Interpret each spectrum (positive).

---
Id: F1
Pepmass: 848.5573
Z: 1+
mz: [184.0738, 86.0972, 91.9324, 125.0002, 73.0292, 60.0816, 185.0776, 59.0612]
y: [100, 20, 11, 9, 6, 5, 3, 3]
Lipid PC 38:4 (C46H84NO8P, [M+K]+); chains and positions are not fixed. Another ion of the same compound would help confirm this. RT = 614 s.
Peak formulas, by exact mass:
- m/z 60.0816 C3H10N+
- m/z 73.0292 C3H5O2+
- m/z 86.0972 C5H12N+

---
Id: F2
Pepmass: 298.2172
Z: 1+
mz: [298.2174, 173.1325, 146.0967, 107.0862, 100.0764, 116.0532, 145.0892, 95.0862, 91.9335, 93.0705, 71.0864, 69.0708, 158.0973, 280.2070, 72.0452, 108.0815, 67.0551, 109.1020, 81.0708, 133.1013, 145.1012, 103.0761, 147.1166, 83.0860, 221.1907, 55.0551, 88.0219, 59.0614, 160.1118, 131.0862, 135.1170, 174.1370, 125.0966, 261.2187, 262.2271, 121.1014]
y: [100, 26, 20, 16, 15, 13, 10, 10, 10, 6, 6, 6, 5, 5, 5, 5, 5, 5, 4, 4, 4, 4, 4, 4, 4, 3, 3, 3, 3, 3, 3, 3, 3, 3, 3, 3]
The ion is C20H28NO+. RT = 147 s.
Peak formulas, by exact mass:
- m/z 55.0551 C4H7+
- m/z 67.0551 C5H7+
- m/z 69.0708 C5H9+
- m/z 71.0864 C5H11+
- m/z 72.0452 C3H6NO+
- m/z 81.0708 C6H9+
- m/z 83.0860 C6H11+
- m/z 93.0705 C7H9+
- m/z 95.0862 C7H11+
- m/z 100.0764 C5H10NO+
- m/z 107.0862 C8H11+
- m/z 108.0815 C7H10N+
- m/z 109.1020 C8H13+
- m/z 121.1014 C9H13+
- m/z 125.0966 C8H13O+
- m/z 131.0862 C10H11+
- m/z 133.1013 C10H13+
- m/z 135.1170 C10H15+
- m/z 145.1012 C11H13+
- m/z 146.0967 C10H12N+
- m/z 147.1166 C11H15+
- m/z 158.0973 C11H12N+
- m/z 160.1118 C11H14N+
- m/z 173.1325 C13H17+
- m/z 221.1907 C15H25O+
- m/z 280.2070 C20H26N+
- m/z 298.2174 C20H28NO+ (precursor)

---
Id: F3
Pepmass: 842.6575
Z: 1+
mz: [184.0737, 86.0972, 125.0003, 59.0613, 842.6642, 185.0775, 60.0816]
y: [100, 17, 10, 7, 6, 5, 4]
Likely formula C48H92NO8P ([M+H]+, ion C48H93NO8P+). Class: Glycerophospholipids. RT = 844 s.
Peak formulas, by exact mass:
- m/z 86.0972 C5H12N+
- m/z 125.0003 C2H6O4P+
- m/z 842.6642 C48H93NO8P+ (precursor)

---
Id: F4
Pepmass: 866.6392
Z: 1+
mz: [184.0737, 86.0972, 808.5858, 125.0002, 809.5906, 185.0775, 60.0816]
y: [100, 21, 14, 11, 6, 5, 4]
No confident match or formula. RT = 738 s

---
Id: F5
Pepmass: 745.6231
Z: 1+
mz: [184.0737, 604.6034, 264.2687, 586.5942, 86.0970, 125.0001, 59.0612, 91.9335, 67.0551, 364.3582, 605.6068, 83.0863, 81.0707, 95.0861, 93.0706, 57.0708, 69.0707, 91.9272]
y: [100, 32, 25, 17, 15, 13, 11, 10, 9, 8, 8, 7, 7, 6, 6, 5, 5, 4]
The ion is C42H86N2O6P+. Class: Organic phosphoric acids and derivatives. RT = 843 s.
Peak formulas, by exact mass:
- m/z 57.0708 C4H9+
- m/z 59.0612 C2H7N2+
- m/z 67.0551 C5H7+
- m/z 69.0707 C5H9+
- m/z 81.0707 C6H9+
- m/z 83.0863 C6H11+
- m/z 86.0970 C5H12N+
- m/z 93.0706 C7H9+
- m/z 95.0861 C7H11+
- m/z 264.2687 C18H34N+
- m/z 364.3582 C24H46NO+
- m/z 586.5942 C40H76NO+
- m/z 604.6034 C40H78NO2+

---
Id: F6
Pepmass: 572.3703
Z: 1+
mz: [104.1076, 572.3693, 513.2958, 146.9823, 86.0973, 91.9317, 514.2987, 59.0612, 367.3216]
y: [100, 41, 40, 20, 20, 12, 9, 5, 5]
The ion is C28H56NNaO7P+. Class: Glycerophospholipids. RT = 299 s.
Peak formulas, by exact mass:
- m/z 86.0973 C5H12N+
- m/z 104.1076 C5H14NO+
- m/z 146.9823 C2H5NaO4P+
- m/z 513.2958 C25H47NaO7P+
- m/z 572.3693 C28H56NNaO7P+ (precursor)

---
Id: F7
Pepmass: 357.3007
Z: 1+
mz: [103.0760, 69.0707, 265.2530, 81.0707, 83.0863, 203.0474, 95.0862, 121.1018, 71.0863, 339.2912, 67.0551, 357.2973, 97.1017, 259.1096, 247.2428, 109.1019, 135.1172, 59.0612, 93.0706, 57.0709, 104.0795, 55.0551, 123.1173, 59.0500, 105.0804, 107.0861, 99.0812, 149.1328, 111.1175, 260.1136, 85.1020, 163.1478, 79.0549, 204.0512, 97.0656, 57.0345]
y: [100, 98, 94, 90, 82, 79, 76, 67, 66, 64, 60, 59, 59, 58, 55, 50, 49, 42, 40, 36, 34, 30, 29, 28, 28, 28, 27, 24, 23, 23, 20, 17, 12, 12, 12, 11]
Ion C21H41O4+; neutral C21H40O4, RDBE 2; structure open. RT = 178 s.
Peak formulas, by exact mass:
- m/z 55.0551 C4H7+
- m/z 57.0345 C3H5O+
- m/z 57.0709 C4H9+
- m/z 59.0500 C3H7O+
- m/z 67.0551 C5H7+
- m/z 69.0707 C5H9+
- m/z 71.0863 C5H11+
- m/z 79.0549 C6H7+
- m/z 81.0707 C6H9+
- m/z 83.0863 C6H11+
- m/z 85.1020 C6H13+
- m/z 93.0706 C7H9+
- m/z 95.0862 C7H11+
- m/z 97.0656 C6H9O+
- m/z 97.1017 C7H13+
- m/z 99.0812 C6H11O+
- m/z 103.0760 C5H11O2+
- m/z 107.0861 C8H11+
- m/z 109.1019 C8H13+
- m/z 111.1175 C8H15+
- m/z 121.1018 C9H13+
- m/z 123.1173 C9H15+
- m/z 135.1172 C10H15+
- m/z 149.1328 C11H17+
- m/z 163.1478 C12H19+
- m/z 247.2428 C18H31+
- m/z 265.2530 C18H33O+
- m/z 339.2912 C21H39O3+

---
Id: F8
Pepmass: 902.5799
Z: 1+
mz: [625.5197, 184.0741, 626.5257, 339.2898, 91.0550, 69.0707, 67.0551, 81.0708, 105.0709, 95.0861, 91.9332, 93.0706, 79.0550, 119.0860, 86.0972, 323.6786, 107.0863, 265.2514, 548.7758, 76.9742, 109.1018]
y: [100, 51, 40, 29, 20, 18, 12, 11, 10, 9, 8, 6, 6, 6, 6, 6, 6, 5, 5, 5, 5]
The ion is C47H85NO13P+. Class: Glycerophospholipids. RT = 618 s.
Peak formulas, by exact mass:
- m/z 67.0551 C5H7+
- m/z 69.0707 C5H9+
- m/z 79.0550 C6H7+
- m/z 81.0708 C6H9+
- m/z 91.0550 C7H7+
- m/z 93.0706 C7H9+
- m/z 95.0861 C7H11+
- m/z 105.0709 C8H9+
- m/z 107.0863 C8H11+
- m/z 109.1018 C8H13+
- m/z 119.0860 C9H11+
- m/z 339.2898 C21H39O3+

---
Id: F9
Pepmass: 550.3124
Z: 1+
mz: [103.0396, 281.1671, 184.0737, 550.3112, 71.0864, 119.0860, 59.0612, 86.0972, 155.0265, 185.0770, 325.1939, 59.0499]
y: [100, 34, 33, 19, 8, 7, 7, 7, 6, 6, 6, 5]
Level 4: C23H44ClN7O6 | [M+H]+. RT = 245 s.
Peak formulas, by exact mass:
- m/z 59.0499 C3H7O+
- m/z 59.0612 C2H7N2+
- m/z 71.0864 C5H11+
- m/z 86.0972 C5H12N+
- m/z 103.0396 C4H7O3+
- m/z 119.0860 C9H11+
- m/z 155.0265 C8H8ClO+
- m/z 550.3112 C23H45ClN7O6+ (precursor)

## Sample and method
Organism or sample type: Homo sapiens
Instrument: Q-Exactive
Preparation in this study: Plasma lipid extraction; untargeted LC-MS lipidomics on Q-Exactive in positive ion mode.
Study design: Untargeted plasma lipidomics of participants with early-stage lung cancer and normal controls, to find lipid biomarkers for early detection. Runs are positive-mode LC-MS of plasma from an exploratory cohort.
Clinical group: normal control
Material: plasma
Method: positive mode LC-MS, Q-Exactive
Data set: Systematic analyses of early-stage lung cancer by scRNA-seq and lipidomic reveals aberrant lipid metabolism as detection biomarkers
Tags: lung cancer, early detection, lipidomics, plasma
